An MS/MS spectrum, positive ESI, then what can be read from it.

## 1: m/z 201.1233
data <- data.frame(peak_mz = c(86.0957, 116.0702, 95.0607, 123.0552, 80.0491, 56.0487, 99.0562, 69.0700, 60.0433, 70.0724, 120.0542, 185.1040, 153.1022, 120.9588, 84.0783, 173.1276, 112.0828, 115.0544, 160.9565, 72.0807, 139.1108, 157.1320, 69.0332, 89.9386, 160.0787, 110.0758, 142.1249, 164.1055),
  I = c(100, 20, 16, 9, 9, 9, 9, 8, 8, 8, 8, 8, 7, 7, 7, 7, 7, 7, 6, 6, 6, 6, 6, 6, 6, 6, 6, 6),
  label = c("C5H12N+", "C5H10NO2+", "C5H7N2+", "C6H7N2O+", "C5H6N+", "C3H6N+", "C4H7N2O+", "C5H9+", NA, NA, NA, NA, "C8H13N2O+", NA, NA, "C8H17N2O2+", NA, NA, NA, "C4H10N+", NA, NA, "C4H5O+", NA, NA, NA, NA, NA))
ID: Ion formula C9H17N2O3+; adduct and structure open. Likely class: Carboxylic acids and derivatives. Eluted at 5.3 min.

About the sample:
Sample origin: Pseudomonas aeruginosa
Instrument: timsTOF Pro
Study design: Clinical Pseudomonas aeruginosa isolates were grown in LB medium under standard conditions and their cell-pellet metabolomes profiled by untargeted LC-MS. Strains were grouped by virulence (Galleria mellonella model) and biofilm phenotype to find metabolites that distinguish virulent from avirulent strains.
This injection: strain: isolate Psae1439; extract: methanol; time: grown to OD600 about 2; medium: LB medium; method: reversed-phase C18 LC-MS, ESI positive, timsTOF Pro; material: bacterial cell pellet
Study: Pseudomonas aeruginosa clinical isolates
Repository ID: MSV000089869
